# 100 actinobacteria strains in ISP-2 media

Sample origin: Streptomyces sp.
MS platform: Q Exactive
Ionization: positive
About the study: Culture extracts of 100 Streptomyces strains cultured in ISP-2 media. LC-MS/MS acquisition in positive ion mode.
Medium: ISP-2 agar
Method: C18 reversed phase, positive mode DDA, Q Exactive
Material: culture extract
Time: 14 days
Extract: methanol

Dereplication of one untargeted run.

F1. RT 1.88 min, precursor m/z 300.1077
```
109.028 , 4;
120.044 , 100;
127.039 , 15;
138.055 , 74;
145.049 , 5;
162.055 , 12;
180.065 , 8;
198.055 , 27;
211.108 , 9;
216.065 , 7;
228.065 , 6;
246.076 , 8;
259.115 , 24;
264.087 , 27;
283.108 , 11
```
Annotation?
Ion C13H18NO7+, likely [M+H]+ of C13H17NO7; structure open.
Peak assignments: m/z 264.087 C13H14NO5+ (loss of 2 H2O) | m/z 246.076 C13H12NO4+ (loss of 3 H2O) | m/z 228.065 C13H10NO3+ (loss of H8O4) | m/z 216.065 C12H10NO3+ (loss of CH8O4) | m/z 198.055 C12H8NO2+ | m/z 180.065 C9H10NO3+ | m/z 162.055 C9H8NO2+ | m/z 145.049 C6H9O4+ | m/z 138.055 C7H8NO2+ | m/z 127.039 C6H7O3+ | m/z 120.044 C7H6NO+ | m/z 109.028 C6H5O2+
Possible structures for C13H17NO7 [M+H]+ (probability): O=C(O)c1ccccc1NC1OC(CO)C(O)C(O)C1O (0.11) | anthraniloyl-O-glucose, Nc1ccccc1C(=O)OC1OC(CO)C(O)C(O)C1O (0.06) | not listed (0.83)

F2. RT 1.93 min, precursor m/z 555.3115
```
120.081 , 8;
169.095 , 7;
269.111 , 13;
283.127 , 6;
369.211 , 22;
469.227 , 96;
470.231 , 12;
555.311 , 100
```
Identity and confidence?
Ion C23H44N6NaO8+, likely [M+Na]+ of C23H44N6O8; structure open. Class: Fatty Acyls.
Peak assignments: m/z 555.311 C23H44N6NaO8+ precursor | m/z 469.227 C19H34N4NaO8+ (loss of C4H10N2) | m/z 369.211 C15H30N4NaO5+ | m/z 169.095 C6H14N2NaO2+ | m/z 120.081 C8H10N+

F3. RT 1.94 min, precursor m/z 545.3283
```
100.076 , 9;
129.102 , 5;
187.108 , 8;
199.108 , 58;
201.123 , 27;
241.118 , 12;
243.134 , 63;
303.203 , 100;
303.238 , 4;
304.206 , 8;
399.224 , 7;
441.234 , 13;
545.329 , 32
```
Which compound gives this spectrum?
Ion C24H45N6O8+, likely [M+H]+ of C24H44N6O8; structure open.
Peak assignments: m/z 545.329 C24H45N6O8+ precursor | m/z 441.234 C20H33N4O7+ | m/z 399.224 C18H31N4O6+ | m/z 303.238 C14H31N4O3+ | m/z 303.203 C13H27N4O4+ | m/z 243.134 C11H19N2O4+ | m/z 241.118 C11H17N2O4+ | m/z 199.108 C9H15N2O3+ | m/z 187.108 C8H15N2O3+ | m/z 129.102 C6H13N2O+ | m/z 100.076 C5H10NO+

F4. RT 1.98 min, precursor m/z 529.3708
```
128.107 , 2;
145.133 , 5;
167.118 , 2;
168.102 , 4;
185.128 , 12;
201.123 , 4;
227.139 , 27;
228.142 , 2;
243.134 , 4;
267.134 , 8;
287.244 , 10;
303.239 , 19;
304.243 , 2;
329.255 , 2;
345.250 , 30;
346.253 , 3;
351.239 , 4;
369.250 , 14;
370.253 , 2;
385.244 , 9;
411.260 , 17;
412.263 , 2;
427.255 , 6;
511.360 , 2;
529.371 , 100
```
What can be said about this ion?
Ion C25H49N6O6+, likely [M+H]+ of C25H48N6O6; structure open.
Peak assignments: m/z 529.371 C25H49N6O6+ precursor | m/z 511.360 C25H47N6O5+ (loss of H2O) | m/z 427.255 C20H35N4O6+ | m/z 411.260 C20H35N4O5+ | m/z 385.244 C18H33N4O5+ | m/z 369.250 C18H33N4O4+ | m/z 351.239 C18H31N4O3+ | m/z 345.250 C16H33N4O4+ | m/z 329.255 C16H33N4O3+ | m/z 303.239 C14H31N4O3+ | m/z 287.244 C14H31N4O2+ | m/z 267.134 C13H19N2O4+ | m/z 243.134 C11H19N2O4+ | m/z 227.139 C11H19N2O3+ | m/z 185.128 C9H17N2O2+ | m/z 168.102 C9H14NO2+ | m/z 167.118 C9H15N2O+ | m/z 145.133 C7H17N2O+ | m/z 128.107 C7H14NO+
Possible structures for C25H48N6O6 [M+H]+ (probability): CC(=O)NCCCCCNC(=O)CCC(=O)NCCCCCNC(=O)CCC(=O)N(O)CCCCCN (in silico) (0.05) | CC(=O)NCCCCCNC(=O)CCC(=O)N(O)CCCCCNC(=O)CCC(=O)NCCCCCN (in silico) (0.04) | CC(=O)NCCCCCNC(=O)CCC(=O)NCCCCCNC(=O)CCC(=O)NCCCCCNO (0.03) | not listed (0.88)

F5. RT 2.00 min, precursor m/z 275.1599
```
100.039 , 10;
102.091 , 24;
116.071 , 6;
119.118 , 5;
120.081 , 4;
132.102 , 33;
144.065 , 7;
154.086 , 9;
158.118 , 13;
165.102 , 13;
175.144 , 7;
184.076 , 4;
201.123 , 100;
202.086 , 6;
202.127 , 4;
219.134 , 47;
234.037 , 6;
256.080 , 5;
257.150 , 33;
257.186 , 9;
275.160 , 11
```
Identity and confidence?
Ion C12H23N2O5+, likely [M+H]+ of C12H22N2O5; structure open.
Peak assignments: m/z 275.160 C12H23N2O5+ precursor | m/z 257.150 C12H21N2O4+ (loss of H2O) | m/z 219.134 C9H19N2O4+ (loss of C3H4O) | m/z 175.144 C8H19N2O2+ | m/z 165.102 C9H13N2O+ | m/z 158.118 C8H16NO2+ | m/z 154.086 C8H12NO2+ | m/z 144.065 C6H10NO3+ | m/z 132.102 C6H14NO2+ | m/z 120.081 C8H10N+ | m/z 119.118 C5H15N2O+ | m/z 116.071 C5H10NO2+ | m/z 102.091 C5H12NO+ | m/z 100.039 C4H6NO2+
Possible structures for C12H22N2O5 [M+H]+ (probability): CCC(=O)N(O)CCCCCNC(=O)CCC(=O)O (in silico) (0.24) | not listed (0.76)

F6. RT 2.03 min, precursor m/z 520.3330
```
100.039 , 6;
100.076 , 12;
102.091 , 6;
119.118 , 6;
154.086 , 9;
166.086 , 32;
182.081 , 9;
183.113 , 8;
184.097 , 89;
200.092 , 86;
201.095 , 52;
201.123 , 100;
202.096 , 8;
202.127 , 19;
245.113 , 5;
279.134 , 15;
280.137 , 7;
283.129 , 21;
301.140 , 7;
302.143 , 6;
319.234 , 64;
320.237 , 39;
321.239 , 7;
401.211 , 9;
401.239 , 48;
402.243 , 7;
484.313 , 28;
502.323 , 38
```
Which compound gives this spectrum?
Ion C23H46N5O8+, likely [M+H]+ of C23H45N5O8; structure open.
Peak assignments: m/z 502.323 C23H44N5O7+ (loss of H2O) | m/z 484.313 C23H42N5O6+ (loss of 2 H2O) | m/z 401.239 C18H33N4O6+ | m/z 319.234 C14H31N4O4+ | m/z 301.140 C13H21N2O6+ | m/z 283.129 C13H19N2O5+ | m/z 279.134 C14H19N2O4+ | m/z 245.113 C10H17N2O5+ | m/z 200.092 C9H14NO4+ | m/z 184.097 C9H14NO3+ | m/z 183.113 C9H15N2O2+ | m/z 182.081 C9H12NO3+ | m/z 166.086 C9H12NO2+ | m/z 154.086 C8H12NO2+ | m/z 119.118 C5H15N2O+ | m/z 102.091 C5H12NO+ | m/z 100.076 C5H10NO+ | m/z 100.039 C4H6NO2+

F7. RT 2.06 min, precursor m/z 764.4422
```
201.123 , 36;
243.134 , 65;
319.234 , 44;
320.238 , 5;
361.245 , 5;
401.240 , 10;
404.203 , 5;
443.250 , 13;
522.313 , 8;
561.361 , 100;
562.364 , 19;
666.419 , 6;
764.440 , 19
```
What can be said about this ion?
Ion C33H62N7O13+, likely [M+H]+ of C33H61N7O13; structure open.
Peak assignments: m/z 764.440 C33H62N7O13+ precursor | m/z 561.361 C25H49N6O8+ | m/z 522.313 C22H44N5O9+ | m/z 361.245 C16H33N4O5+ | m/z 319.234 C14H31N4O4+ | m/z 243.134 C11H19N2O4+

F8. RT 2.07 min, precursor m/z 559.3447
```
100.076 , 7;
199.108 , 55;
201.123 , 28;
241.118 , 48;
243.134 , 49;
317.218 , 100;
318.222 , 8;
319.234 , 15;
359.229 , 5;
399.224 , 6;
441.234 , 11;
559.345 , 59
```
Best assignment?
Level 3: C25H46N6O8 | [M+H]+ | CC(=O)N(O)CCCCCNC(=O)CCC(=O)N(O)CCCCCNC(=O)CCC(=O)NCCCCNC=O or isomer.
Peak assignments: m/z 559.345 C25H47N6O8+ precursor | m/z 441.234 C20H33N4O7+ | m/z 399.224 C18H31N4O6+ | m/z 359.229 C16H31N4O5+ | m/z 319.234 C14H31N4O4+ | m/z 317.218 C14H29N4O4+ | m/z 243.134 C11H19N2O4+ | m/z 241.118 C11H17N2O4+

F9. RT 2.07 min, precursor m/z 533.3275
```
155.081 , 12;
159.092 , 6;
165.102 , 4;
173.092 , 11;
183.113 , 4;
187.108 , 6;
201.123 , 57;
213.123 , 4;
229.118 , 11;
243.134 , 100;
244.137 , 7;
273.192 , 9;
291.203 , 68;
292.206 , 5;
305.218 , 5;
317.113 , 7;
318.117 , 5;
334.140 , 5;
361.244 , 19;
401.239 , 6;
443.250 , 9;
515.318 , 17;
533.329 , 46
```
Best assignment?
Ion C23H45N6O8+, likely [M+H]+ of C23H44N6O8; structure open. Class: Fatty Acyls.
Peak assignments: m/z 533.329 C23H45N6O8+ precursor | m/z 515.318 C23H43N6O7+ (loss of H2O) | m/z 443.250 C20H35N4O7+ (loss of C3H10N2O) | m/z 401.239 C18H33N4O6+ | m/z 361.244 C16H33N4O5+ | m/z 305.218 C13H29N4O4+ | m/z 291.203 C12H27N4O4+ | m/z 273.192 C12H25N4O3+ | m/z 243.134 C11H19N2O4+ | m/z 229.118 C10H17N2O4+ | m/z 213.123 C10H17N2O3+ | m/z 187.108 C8H15N2O3+ | m/z 183.113 C9H15N2O2+ | m/z 173.092 C7H13N2O3+ | m/z 165.102 C9H13N2O+ | m/z 159.092 C10H11N2+ | m/z 155.081 C7H11N2O2+
Possible structures for C23H44N6O8 [M+H]+ (probability): CC(=O)N(O)CCCCCNC(=O)CCC(=O)N(O)CCCCCNC(=O)CCC(=O)N(O)CCCN (in silico) (0.10) | not listed (0.90)

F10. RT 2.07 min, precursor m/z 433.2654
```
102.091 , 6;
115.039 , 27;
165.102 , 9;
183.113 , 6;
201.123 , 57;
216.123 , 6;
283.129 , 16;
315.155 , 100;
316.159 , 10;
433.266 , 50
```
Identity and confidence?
Ion C19H37N4O7+, likely [M+H]+ of C19H36N4O7; structure open.
Peak assignments: m/z 433.266 C19H37N4O7+ precursor | m/z 315.155 C14H23N2O6+ | m/z 216.123 C10H18NO4+ | m/z 183.113 C9H15N2O2+ | m/z 165.102 C9H13N2O+ | m/z 115.039 C5H7O3+ | m/z 102.091 C5H12NO+
Possible structures for C19H36N4O7 [M+H]+ (probability): COC(=O)CCC(=O)N(O)CCCCCNC(=O)CCC(=O)N(O)CCCCCN (0.30) | not listed (0.70)

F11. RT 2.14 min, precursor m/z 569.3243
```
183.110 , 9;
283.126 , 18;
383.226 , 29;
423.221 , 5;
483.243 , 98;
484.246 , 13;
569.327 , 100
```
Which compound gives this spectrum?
Ion C24H46N6NaO8+, likely [M+Na]+ of C24H46N6O8; structure open.
Peak assignments: m/z 569.327 C24H46N6NaO8+ precursor | m/z 483.243 C20H36N4NaO8+ (loss of C4H10N2) | m/z 283.126 C11H20N2NaO5+ | m/z 183.110 C7H16N2NaO2+
Possible structures for C24H46N6O8 [M+Na]+ (probability): CC(=O)N(O)CCCCCNC(=O)CCC(=O)N(O)CCCCCNC(=O)CCC(=O)N(O)CCCCN (0.49) | CC(=O)N(O)CCCCN=C(O)CCC(=O)N(O)CCCCCN=C(O)CCC(=O)N(O)CCCCCN (0.06) | not listed (0.45)

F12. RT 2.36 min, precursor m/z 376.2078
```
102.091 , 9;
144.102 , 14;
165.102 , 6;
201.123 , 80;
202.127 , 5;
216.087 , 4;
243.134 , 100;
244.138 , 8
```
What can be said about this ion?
Ion C16H30N3O7+, likely [M+H]+ of C16H29N3O7; structure open.
Peak assignments: m/z 243.134 C11H19N2O4+ | m/z 216.087 C9H14NO5+ | m/z 165.102 C9H13N2O+ | m/z 144.102 C7H14NO2+ | m/z 102.091 C5H12NO+
Possible structures for C16H29N3O7 [M+H]+ (probability): CC(=O)N(O)CCCCCNC(=O)CCC(=O)N(O)CCCCC(=O)O (in silico) (0.22) | not listed (0.78)

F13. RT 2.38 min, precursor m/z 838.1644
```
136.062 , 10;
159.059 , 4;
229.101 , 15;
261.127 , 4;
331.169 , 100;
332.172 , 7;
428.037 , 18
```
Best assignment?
The ion is C25H43N7O17P3S+. Class: Fatty Acyls.
Peak assignments: m/z 159.059 C6H11N2OS+ | m/z 136.062 C5H6N5+

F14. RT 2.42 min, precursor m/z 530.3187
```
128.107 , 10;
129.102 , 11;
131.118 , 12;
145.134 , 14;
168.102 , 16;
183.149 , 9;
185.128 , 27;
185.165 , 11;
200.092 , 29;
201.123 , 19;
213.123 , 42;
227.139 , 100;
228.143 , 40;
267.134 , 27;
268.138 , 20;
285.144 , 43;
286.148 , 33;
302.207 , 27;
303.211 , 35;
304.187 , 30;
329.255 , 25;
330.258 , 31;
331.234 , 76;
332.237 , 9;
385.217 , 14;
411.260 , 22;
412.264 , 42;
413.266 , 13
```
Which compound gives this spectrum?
The ion is C24H44N5O8+. This ion alone may not settle the call.
Peak assignments: m/z 412.264 C17H38N3O8+ | m/z 411.260 C20H35N4O5+ | m/z 331.234 C15H31N4O4+ | m/z 329.255 C16H33N4O3+ | m/z 304.187 C13H26N3O5+ | m/z 302.207 C14H28N3O4+ | m/z 285.144 C13H21N2O5+ | m/z 267.134 C13H19N2O4+ | m/z 227.139 C11H19N2O3+ | m/z 213.123 C10H17N2O3+ | m/z 200.092 C9H14NO4+ | m/z 185.165 C10H21N2O+ | m/z 185.128 C9H17N2O2+ | m/z 183.149 C10H19N2O+ | m/z 168.102 C9H14NO2+ | m/z 145.134 C7H17N2O+ | m/z 131.118 C6H15N2O+ | m/z 129.102 C6H13N2O+ | m/z 128.107 C7H14NO+

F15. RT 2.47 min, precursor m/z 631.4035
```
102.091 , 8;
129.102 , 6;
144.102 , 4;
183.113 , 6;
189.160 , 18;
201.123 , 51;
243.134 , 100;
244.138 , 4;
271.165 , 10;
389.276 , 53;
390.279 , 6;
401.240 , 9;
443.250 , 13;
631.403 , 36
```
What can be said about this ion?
Ion C29H55N6O9+, likely [M+H]+ of C29H54N6O9; structure open. Class: Fatty Acyls.
Peak assignments: m/z 631.403 C29H55N6O9+ precursor | m/z 443.250 C20H35N4O7+ | m/z 401.240 C18H33N4O6+ | m/z 389.276 C18H37N4O5+ | m/z 271.165 C13H23N2O4+ | m/z 243.134 C11H19N2O4+ | m/z 189.160 C9H21N2O2+ | m/z 183.113 C9H15N2O2+ | m/z 144.102 C7H14NO2+ | m/z 129.102 C6H13N2O+ | m/z 102.091 C5H12NO+
Possible structures for C29H54N6O9 [M+H]+ (probability): CC(=O)N(O)CCCCCNC(=O)CCC(=O)N(O)CCCCCNC(=O)CCC(=O)N(O)CCCCCNC(=O)C(C)C (0.44) | CCCC(=O)NCCCCCN(O)C(=O)CCC(=O)NCCCCCN(O)C(=O)CCC(=O)NCCCCCN(O)C(C)=O (0.29) | not listed (0.27)

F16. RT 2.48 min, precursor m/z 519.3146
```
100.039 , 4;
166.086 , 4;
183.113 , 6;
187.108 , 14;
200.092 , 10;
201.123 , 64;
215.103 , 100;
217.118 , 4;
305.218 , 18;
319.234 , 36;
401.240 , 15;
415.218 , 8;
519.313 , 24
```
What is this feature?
Ion C22H43N6O8+, likely [M+H]+ of C22H42N6O8; structure open.
Peak assignments: m/z 519.313 C22H43N6O8+ precursor | m/z 415.218 C18H31N4O7+ | m/z 401.240 C18H33N4O6+ | m/z 319.234 C14H31N4O4+ | m/z 305.218 C13H29N4O4+ | m/z 217.118 C9H17N2O4+ | m/z 215.103 C9H15N2O4+ | m/z 200.092 C9H14NO4+ | m/z 187.108 C8H15N2O3+ | m/z 183.113 C9H15N2O2+ | m/z 166.086 C9H12NO2+ | m/z 100.039 C4H6NO2+

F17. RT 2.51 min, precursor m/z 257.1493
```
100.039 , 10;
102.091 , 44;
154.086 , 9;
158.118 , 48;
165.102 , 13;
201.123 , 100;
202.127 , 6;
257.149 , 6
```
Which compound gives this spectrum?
Ion C12H21N2O4+, likely [M+H]+ of C12H20N2O4; structure open.
Peak assignments: m/z 257.149 C12H21N2O4+ precursor | m/z 165.102 C9H13N2O+ (loss of C3H8O3) | m/z 158.118 C8H16NO2+ (loss of C4H5NO2) | m/z 154.086 C8H12NO2+ | m/z 102.091 C5H12NO+ | m/z 100.039 C4H6NO2+
Possible structures for C12H20N2O4 [M+H]+ (probability): CCC(=O)N(O)CCCCCN1C(=O)CCC1=O (in silico) (0.10) | not listed (0.90)

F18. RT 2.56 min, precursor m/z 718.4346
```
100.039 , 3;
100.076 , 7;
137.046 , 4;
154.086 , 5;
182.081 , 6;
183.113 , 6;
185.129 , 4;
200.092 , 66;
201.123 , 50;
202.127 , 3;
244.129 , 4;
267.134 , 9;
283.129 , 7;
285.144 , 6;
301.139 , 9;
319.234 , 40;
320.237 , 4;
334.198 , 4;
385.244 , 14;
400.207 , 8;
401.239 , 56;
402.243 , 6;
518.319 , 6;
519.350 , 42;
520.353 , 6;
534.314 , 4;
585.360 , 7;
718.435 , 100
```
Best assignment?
Ion C32H60N7O11+, likely [M+H]+ of C32H59N7O11; structure open.
Peak assignments: m/z 718.435 C32H60N7O11+ precursor | m/z 585.360 C27H49N6O8+ | m/z 534.314 C23H44N5O9+ | m/z 519.350 C23H47N6O7+ | m/z 518.319 C23H44N5O8+ | m/z 400.207 C18H30N3O7+ | m/z 319.234 C14H31N4O4+ | m/z 285.144 C13H21N2O5+ | m/z 267.134 C13H19N2O4+ | m/z 244.129 C10H18N3O4+ | m/z 200.092 C9H14NO4+ | m/z 185.129 C9H17N2O2+ | m/z 183.113 C9H15N2O2+ | m/z 182.081 C9H12NO3+ | m/z 154.086 C8H12NO2+ | m/z 137.046 C5H5N4O+ | m/z 100.076 C5H10NO+ | m/z 100.039 C4H6NO2+

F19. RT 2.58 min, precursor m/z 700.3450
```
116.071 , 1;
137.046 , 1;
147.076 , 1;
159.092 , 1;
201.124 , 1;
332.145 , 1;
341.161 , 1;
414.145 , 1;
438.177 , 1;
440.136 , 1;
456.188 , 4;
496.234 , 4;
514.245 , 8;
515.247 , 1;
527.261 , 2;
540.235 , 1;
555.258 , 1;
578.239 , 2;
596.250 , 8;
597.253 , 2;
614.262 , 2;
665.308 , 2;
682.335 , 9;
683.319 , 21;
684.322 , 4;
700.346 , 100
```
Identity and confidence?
Formula C35H44F3N7O5 ([M+H]+), rings plus double bonds: 16. No structure assigned.
Peak assignments: m/z 700.346 C35H45F3N7O5+ precursor | m/z 683.319 C35H42F3N6O5+ (loss of NH3) | m/z 682.335 C35H43F3N7O4+ (loss of H2O) | m/z 665.308 C35H40F3N6O4+ (loss of H2O + NH3) | m/z 440.136 C21H19FN5O5+ | m/z 159.092 C10H11N2+ | m/z 147.076 C5H11N2O3+ | m/z 137.046 C5H5N4O+ | m/z 116.071 C5H10NO2+

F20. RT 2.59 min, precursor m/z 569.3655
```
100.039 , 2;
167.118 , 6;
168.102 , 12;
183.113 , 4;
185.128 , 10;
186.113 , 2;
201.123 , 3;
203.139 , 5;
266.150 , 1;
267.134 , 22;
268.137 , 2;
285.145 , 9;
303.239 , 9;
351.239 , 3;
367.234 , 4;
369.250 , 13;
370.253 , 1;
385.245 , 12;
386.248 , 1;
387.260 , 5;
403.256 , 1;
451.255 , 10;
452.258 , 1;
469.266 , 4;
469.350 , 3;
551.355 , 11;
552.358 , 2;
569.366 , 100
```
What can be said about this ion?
Ion C27H49N6O7+, likely [M+H]+ of C27H48N6O7; structure open.
Peak assignments: m/z 569.366 C27H49N6O7+ precursor | m/z 551.355 C27H47N6O6+ (loss of H2O) | m/z 469.350 C23H45N6O4+ | m/z 469.266 C22H37N4O7+ | m/z 451.255 C22H35N4O6+ | m/z 403.256 C18H35N4O6+ | m/z 387.260 C18H35N4O5+ | m/z 385.245 C18H33N4O5+ | m/z 369.250 C18H33N4O4+ | m/z 367.234 C18H31N4O4+ | m/z 303.239 C14H31N4O3+ | m/z 267.134 C13H19N2O4+ | m/z 266.150 C13H20N3O3+ | m/z 203.139 C9H19N2O3+ | m/z 186.113 C9H16NO3+ | m/z 185.128 C9H17N2O2+ | m/z 183.113 C9H15N2O2+ | m/z 168.102 C9H14NO2+ | m/z 167.118 C9H15N2O+ | m/z 100.039 C4H6NO2+
